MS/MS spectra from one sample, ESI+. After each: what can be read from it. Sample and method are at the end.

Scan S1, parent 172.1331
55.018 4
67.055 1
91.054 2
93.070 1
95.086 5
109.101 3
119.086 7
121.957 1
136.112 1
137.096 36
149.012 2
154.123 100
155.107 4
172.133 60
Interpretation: Neutral formula C9H17NO2 ([M+H]+); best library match gabapentin, SMILES NCC1(CC(=O)O)CCCCC1. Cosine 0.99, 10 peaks. It comes off at 6.1 min.
Annotated peaks: 172.133 = precursor; 155.107 = C9H15O2+; 154.123 = C9H16NO+; 137.096 = C9H13O+; 136.112 = C9H14N+; 119.086 = C9H11+; 109.101 = C8H13+; 95.086 = C7H11+; 93.070 = C7H9+; 91.054 = C7H7+; 67.055 = C5H7+; 55.018 = C3H3O+

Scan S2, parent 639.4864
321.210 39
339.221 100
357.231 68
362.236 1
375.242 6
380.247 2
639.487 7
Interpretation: Unknown. It comes off at 5.8 min.

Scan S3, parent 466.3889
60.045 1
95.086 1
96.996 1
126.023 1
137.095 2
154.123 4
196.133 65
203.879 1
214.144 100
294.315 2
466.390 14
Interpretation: Ion formula probably C28H52NO4+. Confidence 0.73. It comes off at 5.9 min.
Annotated peaks: 466.390 = precursor; 214.144 = C11H20NO3+; 196.133 = C11H18NO2+; 154.123 = C9H16NO+

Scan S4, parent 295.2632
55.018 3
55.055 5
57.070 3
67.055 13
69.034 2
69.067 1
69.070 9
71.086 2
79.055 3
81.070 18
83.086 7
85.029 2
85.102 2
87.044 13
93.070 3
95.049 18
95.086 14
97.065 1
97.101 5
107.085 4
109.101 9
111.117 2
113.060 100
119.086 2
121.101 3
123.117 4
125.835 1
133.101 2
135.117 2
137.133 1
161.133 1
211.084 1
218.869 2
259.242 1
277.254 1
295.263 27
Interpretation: Composition C19H35O2+; not identified further. Confidence 1.00. It comes off at 6.2 min.
Annotated peaks: 295.263 = precursor; 113.060 = C6H9O2+; 109.101 = C8H13+; 107.085 = C8H11+; 97.101 = C7H13+; 95.086 = C7H11+; 95.049 = C6H7O+; 87.044 = C4H7O2+; 83.086 = C6H11+; 81.070 = C6H9+; 69.070 = C5H9+; 67.055 = C5H7+; 55.055 = C4H7+

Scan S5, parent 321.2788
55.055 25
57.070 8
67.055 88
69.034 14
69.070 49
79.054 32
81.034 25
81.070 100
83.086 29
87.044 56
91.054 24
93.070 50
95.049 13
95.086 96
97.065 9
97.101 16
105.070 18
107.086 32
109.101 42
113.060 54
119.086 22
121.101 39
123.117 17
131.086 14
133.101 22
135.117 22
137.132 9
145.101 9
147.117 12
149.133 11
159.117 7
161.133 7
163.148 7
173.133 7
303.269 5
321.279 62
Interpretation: Composition C21H37O2+; not identified further. Confidence 1.00. It comes off at 6.1 min.
Annotated peaks: 321.279 = precursor; 303.269 = C21H35O+; 173.133 = C13H17+; 163.148 = C12H19+; 161.133 = C12H17+; 159.117 = C12H15+; 149.133 = C11H17+; 147.117 = C11H15+; 145.101 = C11H13+; 137.132 = C10H17+; 135.117 = C10H15+; 133.101 = C10H13+; 131.086 = C10H11+; 123.117 = C9H15+; 121.101 = C9H13+; 119.086 = C9H11+; 113.060 = C6H9O2+; 109.101 = C8H13+; 107.086 = C8H11+; 105.070 = C8H9+; 97.101 = C7H13+; 97.065 = C6H9O+; 95.086 = C7H11+; 95.049 = C6H7O+; 93.070 = C7H9+; 91.054 = C7H7+; 87.044 = C4H7O2+; 83.086 = C6H11+; 81.070 = C6H9+; 81.034 = C5H5O+; 79.054 = C6H7+; 69.070 = C5H9+; 69.034 = C4H5O+; 67.055 = C5H7+; 57.070 = C4H9+; 55.055 = C4H7+

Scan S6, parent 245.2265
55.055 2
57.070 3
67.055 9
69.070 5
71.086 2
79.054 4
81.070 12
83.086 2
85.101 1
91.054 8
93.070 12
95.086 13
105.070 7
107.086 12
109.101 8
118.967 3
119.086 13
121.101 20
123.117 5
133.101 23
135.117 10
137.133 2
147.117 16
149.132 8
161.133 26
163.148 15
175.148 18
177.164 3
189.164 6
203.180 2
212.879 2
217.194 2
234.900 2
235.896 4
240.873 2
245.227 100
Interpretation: Composition C18H29+; not identified further. Confidence 1.00. It comes off at 6.2 min.
Annotated peaks: 245.227 = precursor; 217.194 = C16H25+; 203.180 = C15H23+; 189.164 = C14H21+; 177.164 = C13H21+; 175.148 = C13H19+; 163.148 = C12H19+; 161.133 = C12H17+; 149.132 = C11H17+; 147.117 = C11H15+; 137.133 = C10H17+; 135.117 = C10H15+; 133.101 = C10H13+; 123.117 = C9H15+; 121.101 = C9H13+; 119.086 = C9H11+; 109.101 = C8H13+; 107.086 = C8H11+; 105.070 = C8H9+; 95.086 = C7H11+; 93.070 = C7H9+; 91.054 = C7H7+; 85.101 = C6H13+; 83.086 = C6H11+; 81.070 = C6H9+; 79.054 = C6H7+; 71.086 = C5H11+; 69.070 = C5H9+; 67.055 = C5H7+; 57.070 = C4H9+; 55.055 = C4H7+

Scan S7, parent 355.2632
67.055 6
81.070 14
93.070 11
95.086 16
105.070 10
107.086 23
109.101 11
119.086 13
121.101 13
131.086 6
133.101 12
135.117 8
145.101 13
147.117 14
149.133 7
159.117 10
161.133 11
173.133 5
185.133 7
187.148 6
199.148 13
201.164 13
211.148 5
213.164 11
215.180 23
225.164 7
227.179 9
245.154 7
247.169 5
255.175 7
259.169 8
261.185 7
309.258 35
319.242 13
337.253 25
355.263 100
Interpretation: Composition C24H35O2+; not identified further. Class: Steroids and steroid derivatives. Confidence 1.00. It comes off at 5.9 min.
Annotated peaks: 355.263 = precursor; 337.253 = C24H33O+; 319.242 = C24H31+; 309.258 = C23H33+; 261.185 = C17H25O2+; 259.169 = C17H23O2+; 255.175 = C18H23O+; 247.169 = C16H23O2+; 245.154 = C16H21O2+; 227.179 = C17H23+; 225.164 = C17H21+; 215.180 = C16H23+; 213.164 = C16H21+; 211.148 = C16H19+; 201.164 = C15H21+; 199.148 = C15H19+; 187.148 = C14H19+; 185.133 = C14H17+; 173.133 = C13H17+; 161.133 = C12H17+; 159.117 = C12H15+; 149.133 = C11H17+; 147.117 = C11H15+; 145.101 = C11H13+; 135.117 = C10H15+; 133.101 = C10H13+; 131.086 = C10H11+; 121.101 = C9H13+; 119.086 = C9H11+; 109.101 = C8H13+; 107.086 = C8H11+; 105.070 = C8H9+; 95.086 = C7H11+; 93.070 = C7H9+; 81.070 = C6H9+; 67.055 = C5H7+

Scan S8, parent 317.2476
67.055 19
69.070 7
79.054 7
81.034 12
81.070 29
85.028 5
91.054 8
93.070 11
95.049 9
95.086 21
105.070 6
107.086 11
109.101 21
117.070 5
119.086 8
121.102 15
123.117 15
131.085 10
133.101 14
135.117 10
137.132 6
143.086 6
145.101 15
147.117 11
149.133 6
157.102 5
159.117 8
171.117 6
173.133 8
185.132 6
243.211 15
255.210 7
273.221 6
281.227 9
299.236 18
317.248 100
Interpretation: Composition C21H33O2+; not identified further. Confidence 1.00. It comes off at 6.2 min.
Ranked candidates for C21H32O2 [M+H]+: 3% 5beta-pregnan-3,20-dione, CC(=O)C1CCC2C3CCC4CC(=O)CCC4(C)C3CCC12C; 3% pregn-20-yne-3,17-diol, (3alpha,5beta,17alpha)-, C#CC1(O)CCC2C3CCC4CC(O)CCC4(C)C3CCC21C; 94% none of these
Annotated peaks: 317.248 = precursor; 299.236 = C21H31O+; 281.227 = C21H29+; 273.221 = C19H29O+; 255.210 = C19H27+; 243.211 = C18H27+; 185.132 = C14H17+; 173.133 = C13H17+; 171.117 = C13H15+; 159.117 = C12H15+; 157.102 = C12H13+; 149.133 = C11H17+; 147.117 = C11H15+; 145.101 = C11H13+; 143.086 = C11H11+; 137.132 = C10H17+; 135.117 = C10H15+; 133.101 = C10H13+; 131.085 = C10H11+; 123.117 = C9H15+; 121.102 = C9H13+; 119.086 = C9H11+; 117.070 = C9H9+; 109.101 = C8H13+; 107.086 = C8H11+; 105.070 = C8H9+; 95.086 = C7H11+; 95.049 = C6H7O+; 93.070 = C7H9+; 91.054 = C7H7+; 85.028 = C4H5O2+; 81.070 = C6H9+; 81.034 = C5H5O+; 79.054 = C6H7+; 69.070 = C5H9+; 67.055 = C5H7+

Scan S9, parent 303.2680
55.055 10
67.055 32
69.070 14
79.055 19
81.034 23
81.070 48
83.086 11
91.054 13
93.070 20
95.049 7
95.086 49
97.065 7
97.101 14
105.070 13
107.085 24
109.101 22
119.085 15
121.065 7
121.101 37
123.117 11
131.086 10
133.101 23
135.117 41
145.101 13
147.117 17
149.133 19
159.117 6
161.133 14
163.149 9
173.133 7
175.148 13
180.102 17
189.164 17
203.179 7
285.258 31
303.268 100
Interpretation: Composition C21H35O+; not identified further. Confidence 1.00. It comes off at 5.6 min.
Annotated peaks: 303.268 = precursor; 285.258 = C21H33+; 203.179 = C15H23+; 189.164 = C14H21+; 175.148 = C13H19+; 173.133 = C13H17+; 163.149 = C12H19+; 161.133 = C12H17+; 159.117 = C12H15+; 149.133 = C11H17+; 147.117 = C11H15+; 145.101 = C11H13+; 135.117 = C10H15+; 133.101 = C10H13+; 131.086 = C10H11+; 123.117 = C9H15+; 121.101 = C9H13+; 121.065 = C8H9O+; 119.085 = C9H11+; 109.101 = C8H13+; 107.085 = C8H11+; 105.070 = C8H9+; 97.101 = C7H13+; 97.065 = C6H9O+; 95.086 = C7H11+; 95.049 = C6H7O+; 93.070 = C7H9+; 91.054 = C7H7+; 83.086 = C6H11+; 81.070 = C6H9+; 81.034 = C5H5O+; 79.055 = C6H7+; 69.070 = C5H9+; 67.055 = C5H7+; 55.055 = C4H7+

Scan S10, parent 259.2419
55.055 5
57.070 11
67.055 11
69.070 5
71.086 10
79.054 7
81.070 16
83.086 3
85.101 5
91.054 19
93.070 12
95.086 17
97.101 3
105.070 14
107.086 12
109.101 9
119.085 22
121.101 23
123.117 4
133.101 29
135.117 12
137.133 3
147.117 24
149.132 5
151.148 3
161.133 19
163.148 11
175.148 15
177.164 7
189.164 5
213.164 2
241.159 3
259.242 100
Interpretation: Composition C19H31+; not identified further. Confidence 1.00. It comes off at 5.9 min.
Annotated peaks: 259.242 = precursor; 189.164 = C14H21+; 177.164 = C13H21+; 175.148 = C13H19+; 163.148 = C12H19+; 161.133 = C12H17+; 151.148 = C11H19+; 149.132 = C11H17+; 147.117 = C11H15+; 137.133 = C10H17+; 135.117 = C10H15+; 133.101 = C10H13+; 123.117 = C9H15+; 121.101 = C9H13+; 119.085 = C9H11+; 109.101 = C8H13+; 107.086 = C8H11+; 105.070 = C8H9+; 97.101 = C7H13+; 95.086 = C7H11+; 93.070 = C7H9+; 91.054 = C7H7+; 85.101 = C6H13+; 83.086 = C6H11+; 81.070 = C6H9+; 79.054 = C6H7+; 71.086 = C5H11+; 69.070 = C5H9+; 67.055 = C5H7+; 57.070 = C4H9+; 55.055 = C4H7+

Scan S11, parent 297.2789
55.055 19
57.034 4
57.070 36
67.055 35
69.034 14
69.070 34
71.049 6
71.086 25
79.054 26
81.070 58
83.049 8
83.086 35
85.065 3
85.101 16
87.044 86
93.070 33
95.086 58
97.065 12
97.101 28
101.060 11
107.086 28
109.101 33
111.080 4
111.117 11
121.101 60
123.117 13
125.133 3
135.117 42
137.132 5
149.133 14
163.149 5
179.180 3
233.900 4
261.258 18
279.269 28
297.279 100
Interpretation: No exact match. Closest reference: FA 16:1 ([M+H]+ 255.2319), shifted by +42.0470 (+C3H6). That gives C19H36O2 ([M+H]+). Suggests C3H6 more (longer chain). Treat the relationship as a lead only. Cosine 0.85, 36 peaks. It comes off at 6.0 min.
Annotated peaks: 297.279 = precursor; 279.269 = C19H35O+; 261.258 = C19H33+; 179.180 = C13H23+; 163.149 = C12H19+; 149.133 = C11H17+; 137.132 = C10H17+; 135.117 = C10H15+; 125.133 = C9H17+; 123.117 = C9H15+; 121.101 = C9H13+; 111.117 = C8H15+; 111.080 = C7H11O+; 109.101 = C8H13+; 107.086 = C8H11+; 97.101 = C7H13+; 97.065 = C6H9O+; 95.086 = C7H11+; 93.070 = C7H9+; 85.101 = C6H13+; 85.065 = C5H9O+; 83.086 = C6H11+; 83.049 = C5H7O+; 81.070 = C6H9+; 79.054 = C6H7+; 71.086 = C5H11+; 71.049 = C4H7O+; 69.070 = C5H9+; 67.055 = C5H7+; 57.070 = C4H9+; 57.034 = C3H5O+; 55.055 = C4H7+

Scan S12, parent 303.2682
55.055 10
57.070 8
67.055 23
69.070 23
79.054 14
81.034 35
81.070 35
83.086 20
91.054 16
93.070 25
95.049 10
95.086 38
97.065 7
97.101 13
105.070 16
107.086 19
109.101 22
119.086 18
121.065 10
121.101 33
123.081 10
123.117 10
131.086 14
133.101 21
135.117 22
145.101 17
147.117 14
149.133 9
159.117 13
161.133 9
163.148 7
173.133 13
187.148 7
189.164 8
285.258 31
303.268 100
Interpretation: Composition C21H35O+; not identified further. Confidence 1.00. It comes off at 6.0 min.
Ranked candidates for C21H34O [M+H]+: 11% 2-[(8Z,11Z)-heptadeca-8,11-dienyl]furan, CCCCCC=CCC=CCCCCCCCc1ccco1; 89% none of these
Annotated peaks: 303.268 = precursor; 285.258 = C21H33+; 189.164 = C14H21+; 187.148 = C14H19+; 173.133 = C13H17+; 163.148 = C12H19+; 161.133 = C12H17+; 159.117 = C12H15+; 149.133 = C11H17+; 147.117 = C11H15+; 145.101 = C11H13+; 135.117 = C10H15+; 133.101 = C10H13+; 131.086 = C10H11+; 123.117 = C9H15+; 123.081 = C8H11O+; 121.101 = C9H13+; 121.065 = C8H9O+; 119.086 = C9H11+; 109.101 = C8H13+; 107.086 = C8H11+; 105.070 = C8H9+; 97.101 = C7H13+; 97.065 = C6H9O+; 95.086 = C7H11+; 95.049 = C6H7O+; 93.070 = C7H9+; 91.054 = C7H7+; 83.086 = C6H11+; 81.070 = C6H9+; 81.034 = C5H5O+; 79.054 = C6H7+; 69.070 = C5H9+; 67.055 = C5H7+; 57.070 = C4H9+; 55.055 = C4H7+

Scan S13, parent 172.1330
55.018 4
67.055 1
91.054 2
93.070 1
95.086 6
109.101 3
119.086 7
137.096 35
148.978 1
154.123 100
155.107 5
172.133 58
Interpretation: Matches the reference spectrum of gabapentin. Formula C9H17NO2, ion [M+H]+, structure NCC1(CC(=O)O)CCCCC1. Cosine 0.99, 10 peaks. It comes off at 5.6 min.
Annotated peaks: 172.133 = precursor; 155.107 = C9H15O2+; 154.123 = C9H16NO+; 137.096 = C9H13O+; 119.086 = C9H11+; 109.101 = C8H13+; 95.086 = C7H11+; 93.070 = C7H9+; 91.054 = C7H7+; 67.055 = C5H7+; 55.018 = C3H3O+

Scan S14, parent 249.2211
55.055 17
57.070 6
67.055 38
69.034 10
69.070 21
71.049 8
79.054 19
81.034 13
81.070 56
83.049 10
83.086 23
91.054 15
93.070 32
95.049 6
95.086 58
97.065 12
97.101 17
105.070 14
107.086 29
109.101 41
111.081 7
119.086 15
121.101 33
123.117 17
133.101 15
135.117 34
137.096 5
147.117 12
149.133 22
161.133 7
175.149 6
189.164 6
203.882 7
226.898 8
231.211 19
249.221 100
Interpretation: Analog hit: FA 18:2 | [M+H-H2O]+ | delta -14.0157 | -CH2. Ion formula C17H29O+. Treat the relationship as a lead only. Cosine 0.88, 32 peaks. It comes off at 5.6 min.
Annotated peaks: 249.221 = precursor; 175.149 = C13H19+; 161.133 = C12H17+; 149.133 = C11H17+; 147.117 = C11H15+; 137.096 = C9H13O+; 135.117 = C10H15+; 133.101 = C10H13+; 123.117 = C9H15+; 121.101 = C9H13+; 119.086 = C9H11+; 111.081 = C7H11O+; 109.101 = C8H13+; 107.086 = C8H11+; 105.070 = C8H9+; 97.101 = C7H13+; 97.065 = C6H9O+; 95.086 = C7H11+; 95.049 = C6H7O+; 93.070 = C7H9+; 91.054 = C7H7+; 83.086 = C6H11+; 83.049 = C5H7O+; 81.070 = C6H9+; 81.034 = C5H5O+; 79.054 = C6H7+; 71.049 = C4H7O+; 69.070 = C5H9+; 69.034 = C4H5O+; 67.055 = C5H7+; 57.070 = C4H9+; 55.055 = C4H7+

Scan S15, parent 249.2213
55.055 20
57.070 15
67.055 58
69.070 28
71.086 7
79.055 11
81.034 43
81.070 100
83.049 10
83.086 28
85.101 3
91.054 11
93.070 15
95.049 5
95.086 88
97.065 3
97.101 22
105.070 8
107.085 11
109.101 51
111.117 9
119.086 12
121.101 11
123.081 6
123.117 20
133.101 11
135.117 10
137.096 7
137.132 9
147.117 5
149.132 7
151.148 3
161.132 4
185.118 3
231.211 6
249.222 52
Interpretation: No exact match. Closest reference: FA 18:2 ([M+H-H2O]+ 263.2369), shifted by -14.0157 (-CH2). Ion formula C17H29O+. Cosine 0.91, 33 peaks. It comes off at 5.9 min.
Annotated peaks: 249.222 = precursor; 161.132 = C12H17+; 149.132 = C11H17+; 147.117 = C11H15+; 137.132 = C10H17+; 137.096 = C9H13O+; 135.117 = C10H15+; 133.101 = C10H13+; 123.117 = C9H15+; 123.081 = C8H11O+; 121.101 = C9H13+; 119.086 = C9H11+; 109.101 = C8H13+; 107.085 = C8H11+; 105.070 = C8H9+; 97.101 = C7H13+; 97.065 = C6H9O+; 95.086 = C7H11+; 95.049 = C6H7O+; 93.070 = C7H9+; 91.054 = C7H7+; 83.086 = C6H11+; 83.049 = C5H7O+; 81.070 = C6H9+; 81.034 = C5H5O+; 79.055 = C6H7+; 71.086 = C5H11+; 69.070 = C5H9+; 67.055 = C5H7+; 57.070 = C4H9+; 55.055 = C4H7+

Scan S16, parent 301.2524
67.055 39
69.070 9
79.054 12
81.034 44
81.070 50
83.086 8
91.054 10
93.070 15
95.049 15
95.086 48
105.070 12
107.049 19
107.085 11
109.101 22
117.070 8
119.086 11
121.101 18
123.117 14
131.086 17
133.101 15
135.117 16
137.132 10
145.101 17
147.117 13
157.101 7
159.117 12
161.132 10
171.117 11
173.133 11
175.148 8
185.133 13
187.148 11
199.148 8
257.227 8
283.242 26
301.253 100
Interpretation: Composition C21H33O+; not identified further. Confidence 0.99. It comes off at 5.9 min.
Ranked candidates: 26% 2-[(1E,8Z,11Z)-heptadeca-1,8,11-trienyl]furan, CCCCCC=CCC=CCCCCCC=Cc1ccco1 as [M+H]+; 9% 1,4-Epoxy-16-hydroxyheneicos-1,3,12,14-tetraene, CCCCCC(O)C=CC=CCCCCCCCc1ccco1 as [M+H-H2O]+; 65% none of these
Annotated peaks: 301.253 = precursor; 283.242 = C21H31+; 257.227 = C19H29+; 199.148 = C15H19+; 187.148 = C14H19+; 185.133 = C14H17+; 175.148 = C13H19+; 173.133 = C13H17+; 171.117 = C13H15+; 161.132 = C12H17+; 159.117 = C12H15+; 157.101 = C12H13+; 147.117 = C11H15+; 145.101 = C11H13+; 137.132 = C10H17+; 135.117 = C10H15+; 133.101 = C10H13+; 131.086 = C10H11+; 123.117 = C9H15+; 121.101 = C9H13+; 119.086 = C9H11+; 117.070 = C9H9+; 109.101 = C8H13+; 107.085 = C8H11+; 107.049 = C7H7O+; 105.070 = C8H9+; 95.086 = C7H11+; 95.049 = C6H7O+; 93.070 = C7H9+; 91.054 = C7H7+; 83.086 = C6H11+; 81.070 = C6H9+; 81.034 = C5H5O+; 79.054 = C6H7+; 69.070 = C5H9+; 67.055 = C5H7+

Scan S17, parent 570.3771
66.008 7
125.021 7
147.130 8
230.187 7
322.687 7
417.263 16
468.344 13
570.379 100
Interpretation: No confident match or formula. It comes off at 6.2 min.

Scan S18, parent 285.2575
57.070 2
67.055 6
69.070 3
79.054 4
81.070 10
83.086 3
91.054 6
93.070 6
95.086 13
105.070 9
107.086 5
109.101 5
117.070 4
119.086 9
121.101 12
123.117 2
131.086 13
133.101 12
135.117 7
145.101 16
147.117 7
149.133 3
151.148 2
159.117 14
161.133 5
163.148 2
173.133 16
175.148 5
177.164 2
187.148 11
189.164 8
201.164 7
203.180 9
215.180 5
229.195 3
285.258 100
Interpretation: Composition C21H33+; not identified further. Confidence 1.00. It comes off at 6.1 min.
Annotated peaks: 285.258 = precursor; 229.195 = C17H25+; 215.180 = C16H23+; 203.180 = C15H23+; 201.164 = C15H21+; 189.164 = C14H21+; 187.148 = C14H19+; 177.164 = C13H21+; 175.148 = C13H19+; 173.133 = C13H17+; 163.148 = C12H19+; 161.133 = C12H17+; 159.117 = C12H15+; 151.148 = C11H19+; 149.133 = C11H17+; 147.117 = C11H15+; 145.101 = C11H13+; 135.117 = C10H15+; 133.101 = C10H13+; 131.086 = C10H11+; 123.117 = C9H15+; 121.101 = C9H13+; 119.086 = C9H11+; 117.070 = C9H9+; 109.101 = C8H13+; 107.086 = C8H11+; 105.070 = C8H9+; 95.086 = C7H11+; 93.070 = C7H9+; 91.054 = C7H7+; 83.086 = C6H11+; 81.070 = C6H9+; 79.054 = C6H7+; 69.070 = C5H9+; 67.055 = C5H7+; 57.070 = C4H9+

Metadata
Organism or sample type: Homo sapiens
Instrument: Q Exactive
Sample: clinical group: rheumatoid arthritis; material: feces; treatment: Rox diet; time: 14 days after diet start
Dataset: Pilot Data - Human Rheumatoid arthritis
Keywords: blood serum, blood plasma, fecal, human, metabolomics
